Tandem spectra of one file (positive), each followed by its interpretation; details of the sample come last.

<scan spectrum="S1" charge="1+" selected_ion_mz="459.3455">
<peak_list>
<ion mass_to_charge="57.0703" intensity="27" assignment="C4H9+"/>
<ion mass_to_charge="69.0701" intensity="34" assignment="C5H9+"/>
<ion mass_to_charge="71.0858" intensity="25" assignment="C5H11+"/>
<ion mass_to_charge="81.0700" intensity="53" assignment="C6H9+"/>
<ion mass_to_charge="83.0856" intensity="29" assignment="C6H11+"/>
<ion mass_to_charge="85.1020" intensity="15" assignment="C6H13+"/>
<ion mass_to_charge="93.0699" intensity="16" assignment="C7H9+"/>
<ion mass_to_charge="95.0854" intensity="46" assignment="C7H11+"/>
<ion mass_to_charge="97.1011" intensity="18" assignment="C7H13+"/>
<ion mass_to_charge="107.0855" intensity="26" assignment="C8H11+"/>
<ion mass_to_charge="109.1012" intensity="40" assignment="C8H13+"/>
<ion mass_to_charge="111.1168" intensity="12" assignment="C8H15+"/>
<ion mass_to_charge="119.0856" intensity="32" assignment="C9H11+"/>
<ion mass_to_charge="121.1013" intensity="31" assignment="C9H13+"/>
<ion mass_to_charge="123.1168" intensity="23" assignment="C9H15+"/>
<ion mass_to_charge="125.0598" intensity="45" assignment="C7H9O2+"/>
<ion mass_to_charge="127.0391" intensity="13" assignment="C6H7O3+"/>
<ion mass_to_charge="135.1169" intensity="18" assignment="C10H15+"/>
<ion mass_to_charge="137.0598" intensity="17" assignment="C8H9O2+"/>
<ion mass_to_charge="149.0961" intensity="26" assignment="C10H13O+"/>
<ion mass_to_charge="149.1325" intensity="26" assignment="C11H17+"/>
<ion mass_to_charge="163.1479" intensity="13" assignment="C12H19+"/>
<ion mass_to_charge="165.0910" intensity="100" assignment="C10H13O2+"/>
<ion mass_to_charge="177.0910" intensity="13" assignment="C11H13O2+"/>
<ion mass_to_charge="179.0703" intensity="18" assignment="C10H11O3+"/>
<ion mass_to_charge="203.1069" intensity="20" assignment="C13H15O2+"/>
<ion mass_to_charge="205.1225" intensity="19" assignment="C13H17O2+"/>
<ion mass_to_charge="275.2725" intensity="23" assignment="C20H35+ (loss of C9H12O4)"/>
</peak_list>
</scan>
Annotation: The ion is C29H47O4+. (p = 0.94). tR 5.6 min.

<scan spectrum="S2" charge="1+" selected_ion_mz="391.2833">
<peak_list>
<ion mass_to_charge="57.0703" intensity="13" assignment="C4H9+"/>
<ion mass_to_charge="71.0857" intensity="16" assignment="C5H11+"/>
<ion mass_to_charge="81.0700" intensity="8" assignment="C6H9+"/>
<ion mass_to_charge="86.0965" intensity="7"/>
<ion mass_to_charge="95.0855" intensity="7" assignment="C7H11+"/>
<ion mass_to_charge="105.0699" intensity="5" assignment="C8H9+"/>
<ion mass_to_charge="107.0867" intensity="6" assignment="C8H11+"/>
<ion mass_to_charge="109.1012" intensity="6" assignment="C8H13+"/>
<ion mass_to_charge="121.1012" intensity="5" assignment="C9H13+"/>
<ion mass_to_charge="126.0220" intensity="6"/>
<ion mass_to_charge="133.1014" intensity="6" assignment="C10H13+"/>
<ion mass_to_charge="135.1185" intensity="5"/>
<ion mass_to_charge="145.1012" intensity="15" assignment="C11H13+"/>
<ion mass_to_charge="147.1170" intensity="6" assignment="C11H15+"/>
<ion mass_to_charge="149.0233" intensity="100" assignment="C8H5O3+"/>
<ion mass_to_charge="149.1323" intensity="8" assignment="C11H17+"/>
<ion mass_to_charge="150.0267" intensity="9"/>
<ion mass_to_charge="159.1167" intensity="11" assignment="C12H15+"/>
<ion mass_to_charge="161.1324" intensity="7" assignment="C12H17+"/>
<ion mass_to_charge="167.0339" intensity="10" assignment="C8H7O4+"/>
<ion mass_to_charge="199.1512" intensity="5"/>
<ion mass_to_charge="213.1673" intensity="5"/>
<ion mass_to_charge="309.2565" intensity="25" assignment="C23H33+ (loss of CH6O4)"/>
<ion mass_to_charge="310.2653" intensity="8"/>
<ion mass_to_charge="337.2519" intensity="11" assignment="C24H33O+ (loss of 3 H2O)"/>
<ion mass_to_charge="355.2627" intensity="37" assignment="C24H35O2+ (loss of 2 H2O)"/>
<ion mass_to_charge="356.2660" intensity="11"/>
<ion mass_to_charge="373.2733" intensity="15" assignment="C24H37O3+ (loss of H2O)"/>
</peak_list>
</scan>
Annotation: The ion is C24H39O4+. (p = 1.00). tR 5.6 min.

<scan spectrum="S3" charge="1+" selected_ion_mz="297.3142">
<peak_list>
<ion mass_to_charge="55.0547" intensity="31" assignment="C4H7+"/>
<ion mass_to_charge="57.0703" intensity="100" assignment="C4H9+"/>
<ion mass_to_charge="58.0737" intensity="5"/>
<ion mass_to_charge="67.0545" intensity="6" assignment="C5H7+"/>
<ion mass_to_charge="69.0701" intensity="97" assignment="C5H9+"/>
<ion mass_to_charge="70.0735" intensity="7"/>
<ion mass_to_charge="71.0857" intensity="85" assignment="C5H11+"/>
<ion mass_to_charge="72.0891" intensity="5"/>
<ion mass_to_charge="81.0700" intensity="12" assignment="C6H9+"/>
<ion mass_to_charge="83.0856" intensity="87" assignment="C6H11+"/>
<ion mass_to_charge="84.0888" intensity="7"/>
<ion mass_to_charge="85.1012" intensity="56" assignment="C6H13+"/>
<ion mass_to_charge="86.1045" intensity="4"/>
<ion mass_to_charge="95.0854" intensity="9" assignment="C7H11+"/>
<ion mass_to_charge="97.1011" intensity="79" assignment="C7H13+"/>
<ion mass_to_charge="98.1044" intensity="8"/>
<ion mass_to_charge="99.1167" intensity="6" assignment="C7H15+ (loss of C13H26O)"/>
<ion mass_to_charge="107.0857" intensity="3"/>
<ion mass_to_charge="109.1012" intensity="7" assignment="C8H13+ (loss of C12H28O)"/>
<ion mass_to_charge="111.1168" intensity="51" assignment="C8H15+ (loss of C12H26O)"/>
<ion mass_to_charge="112.1201" intensity="6"/>
<ion mass_to_charge="121.1014" intensity="3"/>
<ion mass_to_charge="123.1168" intensity="3"/>
<ion mass_to_charge="125.1326" intensity="15" assignment="C9H17+ (loss of C11H24O)"/>
</peak_list>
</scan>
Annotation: The ion is C20H41O+. (p = 1.00). tR 5.6 min.
Candidates for C20H40O [M+H]+, with the chance of each: phytol, CC(=CCO)CCCC(C)CCCC(C)CCCC(C)C, p=30% | none of these, p=70%

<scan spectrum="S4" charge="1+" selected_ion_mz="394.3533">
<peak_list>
<ion mass_to_charge="57.0703" intensity="17" assignment="C4H9+"/>
<ion mass_to_charge="71.0858" intensity="18" assignment="C5H11+"/>
<ion mass_to_charge="85.1013" intensity="10" assignment="C6H13+"/>
<ion mass_to_charge="86.0965" intensity="6"/>
<ion mass_to_charge="89.0597" intensity="100"/>
<ion mass_to_charge="90.0630" intensity="5"/>
<ion mass_to_charge="107.0703" intensity="11" assignment="C4H11O3+"/>
<ion mass_to_charge="133.0861" intensity="52"/>
<ion mass_to_charge="134.0896" intensity="4"/>
<ion mass_to_charge="151.0966" intensity="9" assignment="C6H15O4+"/>
<ion mass_to_charge="177.1122" intensity="10"/>
<ion mass_to_charge="184.0736" intensity="8"/>
<ion mass_to_charge="195.1230" intensity="99" assignment="C8H19O5+ (loss of C13H29N)"/>
<ion mass_to_charge="196.1265" intensity="9"/>
<ion mass_to_charge="271.1191" intensity="3"/>
<ion mass_to_charge="335.1656" intensity="3"/>
<ion mass_to_charge="337.1825" intensity="7"/>
<ion mass_to_charge="355.1934" intensity="4"/>
<ion mass_to_charge="377.3256" intensity="9" assignment="C21H45O5+ (loss of NH3)"/>
</peak_list>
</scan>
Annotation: Likely formula C21H44O5 ([M+NH4]+, ion C21H48NO5+). (p = 0.98). tR 5.6 min.
Candidates for C21H44O5 [M+NH4]+, with the chance of each: 2-[2-[2-(2-tridecoxyethoxy)ethoxy]ethoxy]ethanol, CCCCCCCCCCCCCOCCOCCOCCOCCO, p=30% | 2-[2-[2-[2-(11-methyldodecoxy)ethoxy]ethoxy]ethoxy]ethanol, CC(C)CCCCCCCCCCOCCOCCOCCOCCO, p=5% | none of these, p=65%

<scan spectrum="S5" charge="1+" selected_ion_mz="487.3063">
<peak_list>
<ion mass_to_charge="81.0700" intensity="9" assignment="C6H9+"/>
<ion mass_to_charge="93.0699" intensity="5" assignment="C7H9+"/>
<ion mass_to_charge="95.0854" intensity="13" assignment="C7H11+"/>
<ion mass_to_charge="107.0855" intensity="6" assignment="C8H11+"/>
<ion mass_to_charge="109.1012" intensity="10" assignment="C8H13+"/>
<ion mass_to_charge="119.0856" intensity="4"/>
<ion mass_to_charge="121.1013" intensity="5" assignment="C9H13+"/>
<ion mass_to_charge="123.1169" intensity="7" assignment="C9H15+"/>
<ion mass_to_charge="133.1013" intensity="3"/>
<ion mass_to_charge="135.1169" intensity="6" assignment="C10H15+"/>
<ion mass_to_charge="149.1324" intensity="3"/>
<ion mass_to_charge="151.0753" intensity="4"/>
<ion mass_to_charge="169.0861" intensity="4" assignment="C9H13O3+"/>
<ion mass_to_charge="181.0861" intensity="5" assignment="C10H13O3+"/>
<ion mass_to_charge="195.1018" intensity="4"/>
<ion mass_to_charge="197.0810" intensity="100" assignment="C10H13O4+"/>
<ion mass_to_charge="198.0843" intensity="11"/>
<ion mass_to_charge="205.0859" intensity="3"/>
<ion mass_to_charge="231.1011" intensity="7" assignment="C14H15O3+"/>
<ion mass_to_charge="235.0960" intensity="4"/>
<ion mass_to_charge="237.1118" intensity="8" assignment="C13H17O4+"/>
</peak_list>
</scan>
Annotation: The ion is C29H43O6+. (p = 1.00). tR 5.7 min.

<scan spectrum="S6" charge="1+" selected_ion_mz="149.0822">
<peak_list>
<ion mass_to_charge="67.0294" intensity="100" assignment="C3H3N2+ (loss of C4H6N2)"/>
<ion mass_to_charge="68.0328" intensity="4"/>
<ion mass_to_charge="68.0498" intensity="5" assignment="C4H6N+ (loss of C3H3N3)"/>
<ion mass_to_charge="81.0449" intensity="4" assignment="C4H5N2+ (loss of C3H4N2)"/>
<ion mass_to_charge="91.0542" intensity="7"/>
<ion mass_to_charge="107.0604" intensity="9" assignment="C6H7N2+ (loss of CH2N2)"/>
<ion mass_to_charge="108.0560" intensity="6" assignment="C5H6N3+ (loss of C2H3N)"/>
<ion mass_to_charge="108.0683" intensity="12"/>
<ion mass_to_charge="109.0763" intensity="9" assignment="C6H9N2+ (loss of CN2)"/>
<ion mass_to_charge="110.0715" intensity="8" assignment="C5H8N3+ (loss of C2HN)"/>
<ion mass_to_charge="110.0838" intensity="4"/>
<ion mass_to_charge="111.0792" intensity="10"/>
<ion mass_to_charge="122.0714" intensity="11" assignment="C6H8N3+ (loss of HCN)"/>
<ion mass_to_charge="123.9645" intensity="3"/>
<ion mass_to_charge="140.0821" intensity="3"/>
<ion mass_to_charge="149.0824" intensity="23" assignment="C7H9N4+ (precursor)"/>
</peak_list>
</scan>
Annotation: The ion is C7H9N4+. (p = 1.00). tR 5.7 min.

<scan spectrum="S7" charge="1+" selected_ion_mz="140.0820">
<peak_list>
<ion mass_to_charge="56.0499" intensity="3"/>
<ion mass_to_charge="56.9426" intensity="4"/>
<ion mass_to_charge="57.0451" intensity="5" assignment="C2H5N2+ (loss of C4H5NO)"/>
<ion mass_to_charge="57.9352" intensity="3"/>
<ion mass_to_charge="58.0292" intensity="11" assignment="C2H4NO+ (loss of C4H6N2)"/>
<ion mass_to_charge="59.0608" intensity="4"/>
<ion mass_to_charge="70.0654" intensity="4"/>
<ion mass_to_charge="71.0606" intensity="4" assignment="C3H7N2+ (loss of C3H3NO)"/>
<ion mass_to_charge="72.9373" intensity="14"/>
<ion mass_to_charge="81.0448" intensity="3"/>
<ion mass_to_charge="90.9476" intensity="9"/>
<ion mass_to_charge="95.0603" intensity="5" assignment="C5H7N2+ (loss of CH3NO)"/>
<ion mass_to_charge="97.0760" intensity="5" assignment="C5H9N2+ (loss of HNCO)"/>
<ion mass_to_charge="98.0712" intensity="100" assignment="C4H8N3+ (loss of C2H2O)"/>
<ion mass_to_charge="99.0552" intensity="20" assignment="C4H7N2O+ (loss of C2H3N)"/>
<ion mass_to_charge="99.0746" intensity="5"/>
<ion mass_to_charge="100.0505" intensity="6" assignment="C3H6N3O+ (loss of C3H4)"/>
<ion mass_to_charge="100.0868" intensity="4"/>
<ion mass_to_charge="113.9637" intensity="36"/>
<ion mass_to_charge="116.9719" intensity="33"/>
<ion mass_to_charge="118.9674" intensity="11"/>
<ion mass_to_charge="122.0713" intensity="56" assignment="C6H8N3+ (loss of H2O)"/>
<ion mass_to_charge="123.0749" intensity="4"/>
<ion mass_to_charge="131.9743" intensity="18"/>
<ion mass_to_charge="140.0819" intensity="50" assignment="C6H10N3O+ (precursor)"/>
</peak_list>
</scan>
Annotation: Likely formula C6H9N3O ([M+H]+, ion C6H10N3O+). (p = 0.99). tR 5.7 min.

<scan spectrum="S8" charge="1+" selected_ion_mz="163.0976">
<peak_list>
<ion mass_to_charge="54.0343" intensity="50" assignment="C3H4N+ (loss of C5H7N3)"/>
<ion mass_to_charge="56.0500" intensity="5" assignment="C3H6N+ (loss of C5H5N3)"/>
<ion mass_to_charge="68.0498" intensity="6" assignment="C4H6N+ (loss of C4H5N3)"/>
<ion mass_to_charge="72.9374" intensity="26"/>
<ion mass_to_charge="81.0449" intensity="52" assignment="C4H5N2+ (loss of C4H6N2)"/>
<ion mass_to_charge="82.0526" intensity="52"/>
<ion mass_to_charge="83.0604" intensity="21" assignment="C4H7N2+ (loss of C4H4N2)"/>
<ion mass_to_charge="90.9477" intensity="11"/>
<ion mass_to_charge="95.0604" intensity="13" assignment="C5H7N2+ (loss of C3H4N2)"/>
<ion mass_to_charge="97.0761" intensity="13" assignment="C5H9N2+ (loss of C3H2N2)"/>
<ion mass_to_charge="98.0713" intensity="7" assignment="C4H8N3+ (loss of C4H3N)"/>
<ion mass_to_charge="107.0603" intensity="7" assignment="C6H7N2+ (loss of C2H4N2)"/>
<ion mass_to_charge="109.0762" intensity="5" assignment="C6H9N2+ (loss of C2H2N2)"/>
<ion mass_to_charge="113.9638" intensity="80"/>
<ion mass_to_charge="120.0558" intensity="8" assignment="C6H6N3+ (loss of C2H5N)"/>
<ion mass_to_charge="121.0642" intensity="9"/>
<ion mass_to_charge="121.0763" intensity="8" assignment="C7H9N2+ (loss of CH2N2)"/>
<ion mass_to_charge="122.0714" intensity="100" assignment="C6H8N3+ (loss of C2H3N)"/>
<ion mass_to_charge="123.0667" intensity="10" assignment="C5H7N4+ (loss of C3H4)"/>
<ion mass_to_charge="123.0792" intensity="45"/>
<ion mass_to_charge="124.0878" intensity="11" assignment="C6H10N3+ (loss of C2HN)"/>
<ion mass_to_charge="131.9744" intensity="48"/>
<ion mass_to_charge="136.0871" intensity="24" assignment="C7H10N3+ (loss of HCN)"/>
<ion mass_to_charge="137.0977" intensity="8"/>
<ion mass_to_charge="140.0821" intensity="18"/>
<ion mass_to_charge="146.0711" intensity="5" assignment="C8H8N3+ (loss of NH3)"/>
<ion mass_to_charge="148.0871" intensity="7"/>
<ion mass_to_charge="163.0977" intensity="77" assignment="C8H11N4+ (precursor)"/>
</peak_list>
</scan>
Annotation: The ion is C8H11N4+. (p = 1.00). tR 5.7 min.

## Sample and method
Sample origin: Mus musculus
Instrument: Q-Exactive
Preparation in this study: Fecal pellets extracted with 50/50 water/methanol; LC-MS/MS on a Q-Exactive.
Material: feces
Latitude and longitude as deposited: 32.84 N, 117.26 W
Setting: On counter
Time: collection 4
Dose: 4 weeks
Treatment: room air control
Cage: 12
Extract: 50/50 water/methanol
Genotype: LDLR knockout
Medium: high-fat diet
Dataset: Mouse Fecal Metabolites
